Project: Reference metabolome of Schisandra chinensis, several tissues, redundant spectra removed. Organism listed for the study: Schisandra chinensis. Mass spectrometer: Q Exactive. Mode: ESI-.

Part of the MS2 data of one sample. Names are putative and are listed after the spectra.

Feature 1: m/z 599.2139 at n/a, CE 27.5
  59.0139 <6> "C2H3O2-"
  61.9882 <3>
  71.0503 <5> "C4H7O-"
  99.0453 <14> "C5H7O2-"
  101.0246 <2>
  103.0148 <4>
  115.0402 <26> "C5H7O3-"
  115.9209 <2>
  213.0550 <2>
  254.0580 <2>
  255.0668 <2>
  264.0430 <4>
  265.0507 <11> "C16H9O4-"
  282.0531 <2>
  283.0611 <2>
  293.0461 <6> "C17H9O5-"
  295.0605 <4>
  297.0762 <6>
  307.0615 <2>
  308.0689 <3>
  309.0770 <3>
  310.0475 <2>
  311.0565 <2>
  325.0718 <19> "C18H13O6-"
  326.0761 <2>
  337.0701 <4>
  339.0865 <2>
  353.0668 <19> "C19H13O7-"
  368.0900 <8>
  383.1137 <100> "C21H19O7-"
  384.1164 <9>
  483.1664 <29> "C26H27O9-"
  484.1704 <4>
  599.2134 <3> "C31H35O12- (precursor)"
Feature 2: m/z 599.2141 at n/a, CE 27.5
  59.0137 <2>
  71.0502 <12> "C4H7O-"
  99.0453 <16> "C5H7O2-"
  115.0402 <46> "C5H7O3-"
  254.0581 <2>
  264.0425 <5>
  265.0507 <10> "C16H9O4-"
  267.0659 <2>
  269.0096 <2>
  279.0670 <2>
  282.0536 <2>
  293.0465 <7> "C17H9O5-"
  297.0775 <5> "C17H13O5-"
  307.0623 <2>
  308.0688 <3>
  309.0744 <4>
  325.0714 <13> "C18H13O6-"
  326.0776 <2>
  337.0729 <4>
  339.0886 <2>
  353.0667 <15> "C19H13O7-"
  368.0894 <5>
  383.1138 <100> "C21H19O7-"
  384.1171 <8>
  483.1667 <39> "C26H27O9-"
  484.1700 <5>
Feature 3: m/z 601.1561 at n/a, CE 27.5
  57.0346 <3>
  59.0139 <14> "C2H3O2-"
  61.9882 <8>
  71.0139 <11> "C3H3O2-"
  78.9590 <4>
  85.0296 <3>
  89.0246 <18> "C3H5O3-"
  96.9604 <3>
  101.0245 <7> "C4H5O3-"
  113.0244 <5> "C5H5O3-"
  119.0350 <5> "C4H7O4-"
  125.0245 <10> "C6H5O3-"
  131.0505 <3>
  133.0662 <4>
  137.0246 <3>
  147.0455 <23> "C9H7O2-"
  149.0242 <5> "C8H5O3-"
  151.0399 <3>
  156.0584 <3>
  157.0662 <6> "C11H9O-"
  159.0454 <12> "C10H7O2-"
  161.0606 <4> "C10H9O2-"
  167.0361 <4>
  167.0502 <5> "C12H7O-"
  173.0603 <4>
  179.0557 <6> "C6H11O6-"
  183.0446 <3>
  185.0614 <10> "C12H9O2-"
  187.0399 <15> "C11H7O3-"
  201.0558 <11> "C12H9O3-"
  211.0401 <9> "C13H7O3-"
  229.0507 <100> "C13H9O4-"
  230.0540 <5>
  273.0403 <16> "C14H9O6-"
  289.0719 <4> "C15H13O6-"
  327.1082 <10> "C15H19O8-"
Feature 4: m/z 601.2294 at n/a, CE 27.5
  57.0345 <29> "C3H5O-"
  59.0138 <19> "C2H3O2-"
  61.9882 <11>
  69.0795 <23>
  73.0294 <8> "C3H5O2-"
  85.0044 <15>
  101.0247 <7> "C4H5O3-"
  109.0660 <8> "C7H9O-"
  121.0660 <23> "C8H9O-"
  123.0817 <6> "C8H11O-"
  135.0818 <6> "C9H11O-"
  145.1021 <10> "C11H13-"
  151.0765 <22> "C9H11O2-"
  161.0611 <11> "C10H9O2-"
  174.0680 <9>
  179.0716 <45> "C10H11O3-"
  189.0926 <27> "C12H13O2-"
  191.1075 <7> "C12H15O2-"
  219.1025 <11> "C13H15O3-"
  281.1032 <38> "C14H17O6-"
  317.1552 <24> "C22H21O2-"
  333.1854 <23>
  357.1863 <12> "C25H25O2-"
  373.2186 <6> "C26H29O2-"
  377.1769 <23> "C24H25O4-"
  417.2092 <8> "C27H29O4-"
  421.1664 <82> "C25H25O6-"
  422.1711 <7>
  435.2152 <8>
  461.1975 <52> "C28H29O6-"
  479.2087 <12> "C28H31O7-"
  497.2166 <13>
  523.1974 <100> "C29H31O9- (loss of C2H6O3)"
  524.2003 <11>
  541.2087 <87> "C29H33O10- (loss of C2H4O2)"
  542.2123 <13>
Feature 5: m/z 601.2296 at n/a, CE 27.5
  57.0345 <29> "C3H5O-"
  59.0138 <20> "C2H3O2-"
  68.9924 <15>
  101.0248 <7> "C4H5O3-"
  109.0660 <9> "C7H9O-"
  121.0661 <15> "C8H9O-"
  123.0818 <7> "C8H11O-"
  137.0612 <8> "C8H9O2-"
  145.1024 <8> "C11H13-"
  151.0766 <16> "C9H11O2-"
  161.0611 <9> "C10H9O2-"
  161.0979 <7> "C11H13O-"
  165.0920 <7> "C10H13O2-"
  174.0682 <10> "C11H10O2-•"
  179.0714 <38> "C10H11O3-"
  189.0921 <23> "C12H13O2-"
  191.1085 <10> "C12H15O2-"
  207.1026 <10> "C12H15O3-"
  219.1026 <14> "C13H15O3-"
  253.1084 <7> "C13H17O5-"
  281.1034 <66> "C14H17O6-"
  317.1546 <27> "C22H21O2-"
  333.1865 <28> "C23H25O2-"
  357.1866 <7> "C25H25O2-"
  373.2183 <7> "C26H29O2-"
  377.1772 <21> "C24H25O4-"
  417.2080 <10> "C27H29O4-"
  421.1656 <100> "C25H25O6-"
  422.1694 <14>
  435.2175 <11> "C27H31O5-"
  461.1974 <48> "C28H29O6-"
  479.2076 <17> "C28H31O7-"
  497.2185 <8> "C28H33O8-"
  523.1971 <79> "C29H31O9- (loss of C2H6O3)"
  524.2018 <11>
  541.2084 <57> "C29H33O10- (loss of C2H4O2)"
Feature 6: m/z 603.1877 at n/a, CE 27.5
  59.0139 <8> "C2H3O2-"
  61.9883 <5>
  88.9881 <11> "C2HO4-"
  99.0453 <66> "C5H7O2-"
  121.0297 <100> "C7H5O2-"
  122.0331 <2>
  223.0759 <3>
  239.0723 <2>
  251.0703 <6>
  265.0864 <2>
  267.0665 <4> "C16H11O4-"
  269.0453 <10> "C15H9O5-"
  279.0658 <3>
  293.0815 <3>
  294.0882 <2>
  295.0615 <7> "C17H11O5-"
  309.0778 <3>
  310.0834 <3>
  322.0848 <2>
  323.0561 <4>
  338.0795 <7>
  339.0865 <6>
  353.1038 <21> "C20H17O6-"
  381.0978 <26> "C21H17O7-"
  382.1008 <4>
  503.1346 <32> "C28H23O9-"
  504.1407 <4>
  603.1871 <5> "C33H31O11- (precursor)"
Feature 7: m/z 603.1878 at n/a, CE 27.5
  59.0138 <10> "C2H3O2-"
  61.9883 <5>
  83.0504 <4> "C5H7O-"
  99.0453 <59> "C5H7O2-"
  115.0402 <4>
  121.0297 <100> "C7H5O2-"
  122.0327 <2>
  239.0723 <2>
  253.0506 <2>
  265.0517 <2>
  277.0503 <2>
  293.0461 <3>
  307.0606 <2>
  323.0567 <5> "C18H11O6-"
  351.0508 <7> "C19H11O7-"
  366.0752 <3>
  367.0819 <2>
  381.0982 <6> "C21H17O7-"
  481.1511 <37> "C26H25O9-"
  482.1545 <4>
  603.1860 <13> "C33H31O11- (precursor)"
Feature 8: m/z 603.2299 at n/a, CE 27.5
  57.0345 <2>
  59.0138 <43> "C2H3O2-"
  71.0139 <27> "C3H3O2-"
  72.9929 <3>
  73.0297 <2>
  83.0139 <3>
  85.0295 <8> "C4H5O2-"
  89.0245 <25> "C3H5O3-"
  95.0139 <2>
  101.0246 <18> "C4H5O3-"
  109.0296 <4>
  113.0245 <8> "C5H5O3-"
  119.0352 <13> "C4H7O4-"
  133.0661 <5> "C9H9O-"
  135.0455 <2>
  139.0768 <7> "C8H11O2-"
  161.0466 <3>
  179.0563 <2>
  205.1232 <3>
  330.1319 <9>
  331.1394 <6> "C15H23O8-"
  441.1765 <100> "C21H29O10-"
  442.1803 <10>
  465.1773 <4>
  543.2374 <3>

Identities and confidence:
1 (599.2139): Composition C31H35O12-; not identified further. Likely class: Tannins.
2 (599.2141): Composition C31H35O12-; not identified further. Likely class: Tannins.
3 (601.1561): Ion formula probably C29H29O14-.
4 (601.2294): Composition C31H37O12-; not identified further.
5 (601.2296): Composition C31H37O12-; not identified further.
6 (603.1877): C33H31O11-; most likely C33H32O11 as [M-H]-. No structure assigned.
7 (603.1878): Composition C33H31O11-; not identified further.
8 (603.2299): Composition C27H39O15-; not identified further.
